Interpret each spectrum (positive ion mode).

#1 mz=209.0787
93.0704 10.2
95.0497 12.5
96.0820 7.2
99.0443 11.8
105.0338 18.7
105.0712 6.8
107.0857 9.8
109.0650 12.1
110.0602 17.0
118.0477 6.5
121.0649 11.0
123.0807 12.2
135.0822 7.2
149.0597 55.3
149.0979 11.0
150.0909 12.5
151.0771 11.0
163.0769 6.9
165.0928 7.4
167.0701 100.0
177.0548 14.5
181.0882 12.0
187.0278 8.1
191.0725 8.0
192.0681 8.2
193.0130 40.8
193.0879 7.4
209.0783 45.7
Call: Ion C9H14NaO4+, likely [M+Na]+ of C9H14O4; structure open. This ion alone may not settle the call. (p = 0.91). Observed at 54 s.
Fragment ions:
209.0783 C9H14NaO4+ (precursor)
167.0701 C9H11O3+
149.0597 C9H9O2+
123.0807 C8H11O+
121.0649 C8H9O+
109.0650 C7H9O+
107.0857 C8H11+
105.0338 C7H5O+
99.0443 C5H7O2+
95.0497 C6H7O+
93.0704 C7H9+

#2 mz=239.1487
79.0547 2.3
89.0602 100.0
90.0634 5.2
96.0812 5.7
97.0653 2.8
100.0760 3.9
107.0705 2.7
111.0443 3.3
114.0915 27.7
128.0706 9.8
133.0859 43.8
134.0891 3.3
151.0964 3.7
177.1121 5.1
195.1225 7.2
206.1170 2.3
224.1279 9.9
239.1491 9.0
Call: Composition C10H23O6+; not identified further. Possibly formed in the source. (p = 0.98). Observed at 53 s.
Fragment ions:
239.1491 C10H23O6+ (precursor)
195.1225 C8H19O5+
177.1121 C8H17O4+
133.0859 C6H13O3+
89.0602 C4H9O2+

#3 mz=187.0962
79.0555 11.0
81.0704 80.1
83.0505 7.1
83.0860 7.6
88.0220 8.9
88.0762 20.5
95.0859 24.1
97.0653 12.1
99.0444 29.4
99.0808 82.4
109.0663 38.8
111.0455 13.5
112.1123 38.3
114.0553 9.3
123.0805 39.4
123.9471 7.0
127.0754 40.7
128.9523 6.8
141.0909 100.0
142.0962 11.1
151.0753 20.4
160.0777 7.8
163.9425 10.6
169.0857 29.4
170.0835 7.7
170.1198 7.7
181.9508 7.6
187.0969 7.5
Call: Ion C9H15O4+, likely [M+H]+ of C9H14O4; structure open. (p = 0.94). Observed at 53 s.
Fragment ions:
187.0969 C9H15O4+ (precursor)
169.0857 C9H13O3+
151.0753 C9H11O2+
141.0909 C8H13O2+
127.0754 C7H11O2+
123.0805 C8H11O+
99.0808 C6H11O+
99.0444 C5H7O2+
97.0653 C6H9O+
95.0859 C7H11+
83.0860 C6H11+
81.0704 C6H9+

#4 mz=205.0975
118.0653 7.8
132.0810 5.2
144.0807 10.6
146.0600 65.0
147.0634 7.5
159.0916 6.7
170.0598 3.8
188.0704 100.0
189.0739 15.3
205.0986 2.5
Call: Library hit: Tryptophan; C11H12N2O2; [M+H]+; NC(Cc1c[nH]c2ccccc12)C(=O)O. Could also be O=C(O)CNCc1c[nH]c2ccccc12. (Indoles and derivatives). Observed at 63 s.
Fragment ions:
205.0986 C11H13N2O2+ (precursor)
188.0704 C11H10NO2+
170.0598 C11H8NO+
159.0916 C10H11N2+
146.0600 C9H8NO+
144.0807 C10H10N+
132.0810 C9H10N+
118.0653 C8H8N+

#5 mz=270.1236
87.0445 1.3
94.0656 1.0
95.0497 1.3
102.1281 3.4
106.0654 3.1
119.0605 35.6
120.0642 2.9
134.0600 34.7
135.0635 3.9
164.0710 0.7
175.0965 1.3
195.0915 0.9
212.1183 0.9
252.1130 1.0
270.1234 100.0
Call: Ion C15H16N3O2+, likely [M+H]+ of C15H15N3O2; structure open. (p = 0.96). Observed at 48 s.
Fragment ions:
270.1234 C15H16N3O2+ (precursor)
134.0600 C8H8NO+
119.0605 C7H7N2+
106.0654 C7H8N+

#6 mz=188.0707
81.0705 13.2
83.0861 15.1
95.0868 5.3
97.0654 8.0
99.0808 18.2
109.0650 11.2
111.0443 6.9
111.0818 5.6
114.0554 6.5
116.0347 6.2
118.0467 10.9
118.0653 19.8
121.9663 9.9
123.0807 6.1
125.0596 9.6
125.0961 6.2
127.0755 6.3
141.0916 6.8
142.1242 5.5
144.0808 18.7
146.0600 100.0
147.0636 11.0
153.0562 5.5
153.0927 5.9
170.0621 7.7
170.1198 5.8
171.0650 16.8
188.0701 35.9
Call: Composition C11H10NO2+; not identified further. (p = 1.00). Observed at 62 s.
Fragment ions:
188.0701 C11H10NO2+ (precursor)
146.0600 C9H8NO+
144.0808 C10H10N+
118.0653 C8H8N+
111.0443 C6H7O2+

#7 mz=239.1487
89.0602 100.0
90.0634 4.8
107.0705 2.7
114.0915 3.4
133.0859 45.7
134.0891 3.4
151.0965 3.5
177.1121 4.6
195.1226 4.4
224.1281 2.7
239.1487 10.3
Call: Composition C10H23O6+; not identified further. Likely class: Organooxygen compounds. Possibly formed in the source. (p = 1.00). Observed at 58 s.
Fragment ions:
239.1487 C10H23O6+ (precursor)
195.1226 C8H19O5+
177.1121 C8H17O4+
133.0859 C6H13O3+
89.0602 C4H9O2+

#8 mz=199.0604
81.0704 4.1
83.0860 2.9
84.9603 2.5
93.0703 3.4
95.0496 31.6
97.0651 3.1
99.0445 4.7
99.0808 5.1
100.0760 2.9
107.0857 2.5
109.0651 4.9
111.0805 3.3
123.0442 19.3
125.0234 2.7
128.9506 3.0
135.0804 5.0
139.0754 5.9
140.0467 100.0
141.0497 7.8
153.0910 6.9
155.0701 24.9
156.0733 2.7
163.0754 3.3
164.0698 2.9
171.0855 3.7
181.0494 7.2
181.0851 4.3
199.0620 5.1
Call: [M+H]+ of C9H10O5. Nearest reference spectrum Syringic acid, COc1cc(C(=O)O)cc(OC)c1O; the fit is partial, so an isomer is as likely. Observed at 63 s.
Fragment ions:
199.0620 C9H11O5+ (precursor)
181.0494 C9H9O4+
155.0701 C8H11O3+
140.0467 C7H8O3+•
125.0234 C6H5O3+
123.0442 C7H7O2+
97.0651 C6H9O+
95.0496 C6H7O+

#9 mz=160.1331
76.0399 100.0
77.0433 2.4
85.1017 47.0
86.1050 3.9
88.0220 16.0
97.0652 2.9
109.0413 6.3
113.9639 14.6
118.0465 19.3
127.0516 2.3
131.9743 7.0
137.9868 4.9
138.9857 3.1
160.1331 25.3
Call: Composition C8H18NO2+; not identified further. Likely class: Carboxylic acids and derivatives. (p = 1.00). Observed at 59 s.
Fragment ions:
160.1331 C8H18NO2+ (precursor)
85.1017 C6H13+
76.0399 C2H6NO2+

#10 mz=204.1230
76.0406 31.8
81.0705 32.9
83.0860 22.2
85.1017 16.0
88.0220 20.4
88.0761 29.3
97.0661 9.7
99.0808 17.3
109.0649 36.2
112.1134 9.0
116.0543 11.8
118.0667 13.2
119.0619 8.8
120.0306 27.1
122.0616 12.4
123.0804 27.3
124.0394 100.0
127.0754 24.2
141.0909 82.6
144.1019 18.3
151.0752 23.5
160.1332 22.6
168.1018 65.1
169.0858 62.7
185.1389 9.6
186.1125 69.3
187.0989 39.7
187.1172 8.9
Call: Composition C9H18NO4+; not identified further. (p = 0.90). Observed at 49 s.
Fragment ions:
186.1125 C9H16NO3+
169.0858 C9H13O3+
168.1018 C9H14NO2+
160.1332 C8H18NO2+
151.0752 C9H11O2+
141.0909 C8H13O2+
127.0754 C7H11O2+
123.0804 C8H11O+
109.0649 C7H9O+
99.0808 C6H11O+
85.1017 C6H13+
83.0860 C6H11+
81.0705 C6H9+

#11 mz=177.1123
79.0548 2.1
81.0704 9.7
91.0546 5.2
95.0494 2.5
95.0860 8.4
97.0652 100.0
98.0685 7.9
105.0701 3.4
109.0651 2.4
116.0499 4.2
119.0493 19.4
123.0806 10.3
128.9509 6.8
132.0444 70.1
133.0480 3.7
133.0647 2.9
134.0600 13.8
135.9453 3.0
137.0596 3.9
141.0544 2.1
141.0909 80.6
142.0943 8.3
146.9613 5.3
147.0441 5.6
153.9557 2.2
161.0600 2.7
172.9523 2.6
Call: Ion C8H17O4+, likely [M+H]+ of C8H16O4; structure open. (p = 0.94). Observed at 49 s.
Fragment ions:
141.0909 C8H13O2+
123.0806 C8H11O+
97.0652 C6H9O+
95.0860 C7H11+
91.0546 C7H7+
81.0704 C6H9+
Possible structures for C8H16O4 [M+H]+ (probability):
CC(O)C1(O)CCC(O)OC1C (in silico) (18%)
2,3-Dihydropyrenophorolic acid, CC(O)CCC(O)CCC(=O)O (4%)
other (78%)

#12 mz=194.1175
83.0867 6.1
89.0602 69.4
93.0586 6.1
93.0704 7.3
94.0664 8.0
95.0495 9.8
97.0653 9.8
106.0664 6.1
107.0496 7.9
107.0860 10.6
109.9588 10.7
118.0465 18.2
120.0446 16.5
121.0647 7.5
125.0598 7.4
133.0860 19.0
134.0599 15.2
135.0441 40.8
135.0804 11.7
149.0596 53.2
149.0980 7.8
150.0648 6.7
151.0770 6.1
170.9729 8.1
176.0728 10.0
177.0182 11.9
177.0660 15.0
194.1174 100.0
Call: Composition C11H16NO2+; not identified further. (p = 0.98). Observed at 56 s.
Fragment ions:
194.1174 C11H16NO2+ (precursor)
149.0596 C9H9O2+
135.0804 C9H11O+
135.0441 C8H7O2+
134.0599 C8H8NO+
125.0598 C7H9O2+
121.0647 C8H9O+
120.0446 C7H6NO+
107.0860 C8H11+
107.0496 C7H7O+
97.0653 C6H9O+
95.0495 C6H7O+
93.0704 C7H9+

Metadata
Source given for the study: Bike
Acquired on: Q Exactive
Study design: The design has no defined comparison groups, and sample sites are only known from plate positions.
Preparation in this study: Surfaces swabbed with prewashed 50% ethanol swabs; data-dependent MS/MS on a Q Exactive.
Sample metadata: material: swab of bike, helmet or lock surface; setting: bike and helmet surfaces; extract: 50% ethanol swab
Title: Wide MS Course Human Habitat Group 1
MassIVE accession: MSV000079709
